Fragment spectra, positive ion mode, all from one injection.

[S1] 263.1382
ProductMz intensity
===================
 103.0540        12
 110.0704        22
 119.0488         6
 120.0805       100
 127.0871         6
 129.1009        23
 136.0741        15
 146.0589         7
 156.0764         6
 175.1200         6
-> Likely formula C14H18N2O3 ([M+H]+, ion C14H19N2O3+). Class: Carboxylic acids and derivatives. Observed at 229 s.
Structure candidates for C14H18N2O3 [M+H]+, most likely first: Prolylyphenylalanine, O=C(O)C(Cc1ccccc1)NC(=O)C1CCCN1 0.20 | not listed 0.80
Fragment ions: 103.0540: C8H7+ | 119.0488: C8H7O+ | 120.0805: C8H10N+ | 127.0871: C6H11N2O+ | 129.1009: C6H13N2O+ | 146.0589: C9H8NO+

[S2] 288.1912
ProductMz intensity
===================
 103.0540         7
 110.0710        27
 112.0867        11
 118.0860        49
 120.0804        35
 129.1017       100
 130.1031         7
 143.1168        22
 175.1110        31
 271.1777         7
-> Likely formula C13H25N3O4 ([M+H]+, ion C13H26N3O4+). Observed at 236 s.
Fragment ions: 103.0540: C8H7+ | 110.0710: C5H8N3+ | 112.0867: C5H10N3+ | 118.0860: C5H12NO2+ | 120.0804: C8H10N+ | 129.1017: C6H13N2O+ | 143.1168: C7H15N2O+ | 175.1110: C12H15O+

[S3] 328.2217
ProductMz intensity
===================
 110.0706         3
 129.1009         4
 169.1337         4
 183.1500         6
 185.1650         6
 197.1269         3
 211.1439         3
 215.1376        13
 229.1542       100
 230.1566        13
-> Likely formula C16H29N3O4 ([M+H]+, ion C16H30N3O4+). Class: Carboxylic acids and derivatives. Observed at 246 s.
Structure candidates for C16H29N3O4 [M+H]+, most likely first: Diprotin B, CC(C)CC(NC(=O)C1CCCN1C(=O)C(N)C(C)C)C(=O)O 0.50 | CCC(C)C(NC(=O)C1CCCN1C(=O)C(N)C(C)C)C(=O)O 0.31 | not listed 0.19
Fragment ions: 169.1337: C9H17N2O+ | 185.1650: C10H21N2O+ | 215.1376: C10H19N2O3+ | 229.1542: C11H21N2O3+ (C5H9NO lost)

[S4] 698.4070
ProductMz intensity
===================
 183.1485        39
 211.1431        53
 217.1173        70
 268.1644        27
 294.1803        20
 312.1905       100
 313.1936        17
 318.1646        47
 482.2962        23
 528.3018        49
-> Likely formula C32H55N7O10 ([M+H]+, ion C32H56N7O10+). Class: Polypeptides. Observed at 247 s.
Fragment ions: 183.1485: C10H19N2O+ | 211.1431: C11H19N2O2+ | 217.1173: C9H17N2O4+ | 268.1644: C13H22N3O3+ | 294.1803: C15H24N3O3+

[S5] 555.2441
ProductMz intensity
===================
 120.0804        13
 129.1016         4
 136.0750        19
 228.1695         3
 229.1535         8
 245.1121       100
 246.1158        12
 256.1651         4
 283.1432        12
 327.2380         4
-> Likely formula C28H34N4O8 ([M+H]+, ion C28H35N4O8+). Class: Polypeptides. Observed at 248 s.
Structure candidates for C28H34N4O8 [M+H]+, most likely first: NC(Cc1ccccc1)C(=O)NC(Cc1ccc(O)cc1)C(=O)N1CCCC1C(=O)NC(CCC(=O)O)C(=O)O (in silico) 0.20 | NC(Cc1ccc(O)cc1)C(=O)NC(Cc1ccccc1)C(=O)N1CCCC1C(=O)NC(CCC(=O)O)C(=O)O (in silico) 0.03 | not listed 0.77
Fragment ions: 120.0804: C8H10N+ | 136.0750: C8H10NO+ | 229.1535: C11H21N2O3+ | 245.1121: C10H17N2O5+ | 283.1432: C17H19N2O2+

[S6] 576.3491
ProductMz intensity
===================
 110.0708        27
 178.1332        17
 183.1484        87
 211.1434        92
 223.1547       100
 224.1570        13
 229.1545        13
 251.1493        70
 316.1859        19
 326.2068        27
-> Likely formula C28H45N7O6 ([M+H]+, ion C28H46N7O6+). Observed at 252 s.
Structure candidates for C28H45N7O6 [M+H]+, most likely first: CC(C)CC(NC(=O)C1CCCN1C(=O)C(CC(C)C)NC(=O)C(N)Cc1cnc[nH]1)C(=O)N1CCCC1C(=O)O 0.13 | CCC(C)C(NC(=O)C1CCCN1C(=O)C(NC(=O)C(N)Cc1cnc[nH]1)C(C)CC)C(=O)N1CCCC1C(=O)O (in silico) 0.04 | CCC(C)C(NC(=O)C(N)Cc1cnc[nH]1)C(=O)N1CCCC1C(=O)NC(CC(C)C)C(=O)N1CCCC1C(=O)O (in silico) 0.03 | not listed 0.80
Fragment ions: 110.0708: C5H8N3+ | 178.1332: C10H16N3+ | 183.1484: C10H19N2O+ | 211.1434: C11H19N2O2+ | 229.1545: C11H21N2O3+

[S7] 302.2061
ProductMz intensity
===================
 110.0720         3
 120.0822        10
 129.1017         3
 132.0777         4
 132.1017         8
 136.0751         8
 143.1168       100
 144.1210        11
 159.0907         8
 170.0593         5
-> Likely formula C14H27N3O4 ([M+H]+, ion C14H28N3O4+). Observed at 260 s.
Fragment ions: 132.1017: C6H14NO2+ | 136.0751: C8H10NO+ | 143.1168: C7H15N2O+ | 159.0907: C10H11N2+

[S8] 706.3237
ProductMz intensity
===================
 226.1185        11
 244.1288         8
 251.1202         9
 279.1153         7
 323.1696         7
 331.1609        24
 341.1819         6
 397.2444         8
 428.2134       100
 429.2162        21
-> Likely formula C32H47N7O9S ([M+H]+, ion C32H48N7O9S+). Class: Polypeptides. Observed at 260 s.
Structure candidates for C32H47N7O9S [M+H]+, most likely first: CSCCC(N)C(=O)NC(Cc1ccccc1)C(=O)N1CCCC1C(=O)N1CCCC1C(=O)NC(CCC(N)=O)C(=O)NC(CO)C(=O)O (in silico) 0.21 | not listed 0.79
Fragment ions: 226.1185: C10H16N3O3+ | 251.1202: C13H19N2OS+ | 331.1609: C13H23N4O6+ | 341.1819: C15H25N4O5+

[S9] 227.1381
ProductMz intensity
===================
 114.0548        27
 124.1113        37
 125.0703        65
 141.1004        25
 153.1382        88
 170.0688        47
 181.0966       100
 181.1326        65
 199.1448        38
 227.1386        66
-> Ion formula C11H19N2O3+; adduct and structure open. Class: Carboxylic acids and derivatives. Observed at 266 s.
Fragment ions: 114.0548: C5H8NO2+ | 124.1113: C8H14N+ | 125.0703: C6H9N2O+ | 153.1382: C9H17N2+ (C2H2O3 lost) | 170.0688: C7H10N2O3+• | 181.0966: C9H13N2O2+ (C2H6O lost) | 181.1326: C10H17N2O+ (CH2O2 lost) | 227.1386: C11H19N2O3+ precursor

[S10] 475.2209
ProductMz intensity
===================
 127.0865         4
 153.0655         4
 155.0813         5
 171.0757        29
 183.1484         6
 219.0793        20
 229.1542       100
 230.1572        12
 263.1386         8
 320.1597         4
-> Likely formula C20H34N4O7S ([M+H]+, ion C20H35N4O7S+). Observed at 270 s.
Structure candidates for C20H34N4O7S [M+H]+, most likely first: CCC(C)C(NC(=O)C1CCCN1C(=O)C(CCSC)NC(=O)C(N)CC(=O)O)C(=O)O (in silico) 0.12 | CSCCC(NC(=O)C(N)CC(=O)O)C(=O)N1CCCC1C(=O)NC(CC(C)C)C(=O)O (in silico) 0.04 | not listed 0.84
Fragment ions: 127.0865: C6H11N2O+ | 153.0655: C7H9N2O2+ | 155.0813: C7H11N2O2+ | 171.0757: C7H11N2O3+ | 183.1484: C10H19N2O+ | 229.1542: C11H21N2O3+ | 263.1386: C14H19N2O3+ | 320.1597: C16H22N3O4+

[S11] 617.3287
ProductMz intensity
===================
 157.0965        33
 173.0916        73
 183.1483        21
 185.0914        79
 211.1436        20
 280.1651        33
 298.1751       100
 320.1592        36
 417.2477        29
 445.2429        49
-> Ion formula C30H45N6O8+; adduct and structure open. Class: Polypeptides. Observed at 271 s.
Fragment ions: 157.0965: C7H13N2O2+ | 173.0916: C7H13N2O3+ | 183.1483: C10H19N2O+ | 185.0914: C8H13N2O3+ | 211.1436: C11H19N2O2+ | 280.1651: C14H22N3O3+ | 298.1751: C14H24N3O4+ | 320.1592: C16H22N3O4+ | 445.2429: C23H33N4O5+

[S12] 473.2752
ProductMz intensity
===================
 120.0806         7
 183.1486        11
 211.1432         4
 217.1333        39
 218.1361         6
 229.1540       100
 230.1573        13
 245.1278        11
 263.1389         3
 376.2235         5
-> Likely formula C25H36N4O5 ([M+H]+, ion C25H37N4O5+). Class: Polypeptides. Observed at 286 s.
Structure candidates for C25H36N4O5 [M+H]+, most likely first: CCC(C)C(NC(=O)C1CCCN1C(=O)C(Cc1ccccc1)NC(=O)C1CCCN1)C(=O)O (in silico) 0.19 | CC(C)CC(NC(=O)C1CCCN1C(=O)C(Cc1ccccc1)NC(=O)C1CCCN1)C(=O)O (in silico) 0.03 | not listed 0.78
Fragment ions: 120.0806: C8H10N+ | 183.1486: C10H19N2O+ | 217.1333: C13H17N2O+ | 229.1540: C11H21N2O3+ | 245.1278: C14H17N2O2+

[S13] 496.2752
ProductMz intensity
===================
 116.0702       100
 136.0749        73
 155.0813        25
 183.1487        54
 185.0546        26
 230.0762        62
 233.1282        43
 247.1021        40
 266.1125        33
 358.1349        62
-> Likely formula C23H37N5O7 ([M+H]+, ion C23H38N5O7+). Class: Polypeptides. Observed at 309 s.
Structure candidates for C23H37N5O7 [M+H]+, most likely first: CCC(C)C(NC(=O)C1CCCN1C(=O)CNC(=O)C1CCC(=O)N1)C(=O)NC(C(=O)O)C(C)C (in silico) 0.08 | CC(C)CC(NC(=O)C1CCCN1C(=O)CNC(=O)C1CCC(=O)N1)C(=O)NC(C(=O)O)C(C)C (in silico) 0.05 | not listed 0.87
Fragment ions: 116.0702: C5H10NO2+ | 136.0749: C8H10NO+ | 155.0813: C7H11N2O2+ | 183.1487: C10H19N2O+ | 185.0546: C7H9N2O4+ | 230.0762: C8H12N3O5+ | 233.1282: C13H17N2O2+ | 247.1021: C8H15N4O5+ | 266.1125: C12H16N3O4+ | 358.1349: C13H20N5O7+

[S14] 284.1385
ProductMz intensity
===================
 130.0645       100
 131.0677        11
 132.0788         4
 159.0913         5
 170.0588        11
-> Level 2: cyclo(L-Trp-L-Pro) | C16H17N3O2 | [M+H]+ | O=C1NC(Cc2c[nH]c3ccccc23)C(=O)N2CCCC12. Observed at 323 s.
Fragment ions: 130.0645: C9H8N+ indolylmethyl (quinolinium) | 159.0913: C10H11N2+ tryptophan immonium | 170.0588: C11H8NO+

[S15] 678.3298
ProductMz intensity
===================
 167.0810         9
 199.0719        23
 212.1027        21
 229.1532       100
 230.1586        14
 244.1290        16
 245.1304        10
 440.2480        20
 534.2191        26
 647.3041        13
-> Unknown. Observed at 336 s.

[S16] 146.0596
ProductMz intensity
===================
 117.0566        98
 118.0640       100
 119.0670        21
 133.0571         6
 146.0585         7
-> Ion formula C9H8NO+; adduct and structure open. Observed at 344 s.
Fragment ions: 117.0566: C8H7N+• | 118.0640: C8H8N+ (CO lost) | 146.0585: C9H8NO+ precursor

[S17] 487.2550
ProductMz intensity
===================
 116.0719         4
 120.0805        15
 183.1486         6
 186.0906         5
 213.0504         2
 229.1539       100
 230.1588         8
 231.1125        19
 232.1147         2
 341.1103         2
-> Ion formula C25H35N4O6+; adduct and structure open. Observed at 356 s.
Fragment ions: 120.0805: C8H10N+ | 183.1486: C10H19N2O+ | 186.0906: C12H12NO+ | 229.1539: C11H21N2O3+ | 231.1125: C13H15N2O2+

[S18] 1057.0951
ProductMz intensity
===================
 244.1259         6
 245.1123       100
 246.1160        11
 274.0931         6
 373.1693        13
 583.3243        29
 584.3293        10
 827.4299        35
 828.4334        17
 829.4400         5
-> No annotation. Observed at 374 s.

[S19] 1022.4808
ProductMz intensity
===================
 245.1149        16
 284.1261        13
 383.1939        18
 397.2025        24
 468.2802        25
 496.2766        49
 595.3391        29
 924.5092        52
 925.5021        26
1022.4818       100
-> Unknown. Observed at 420 s.

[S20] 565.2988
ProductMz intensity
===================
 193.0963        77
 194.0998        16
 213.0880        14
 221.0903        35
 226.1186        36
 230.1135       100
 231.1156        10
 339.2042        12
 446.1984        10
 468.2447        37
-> Unknown. Observed at 431 s.

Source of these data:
Organism or sample type: Staphylococcus aureus
Instrument: maXis
Study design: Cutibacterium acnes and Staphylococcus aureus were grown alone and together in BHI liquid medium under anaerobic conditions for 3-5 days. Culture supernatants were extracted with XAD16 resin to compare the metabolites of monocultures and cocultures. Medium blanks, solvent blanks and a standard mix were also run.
Medium: BHI liquid medium
Method: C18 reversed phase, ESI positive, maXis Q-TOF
Material: culture supernatant XAD16 extract
Strain: JE2
Setting: anaerobic culture
Treatment: monoculture
Project: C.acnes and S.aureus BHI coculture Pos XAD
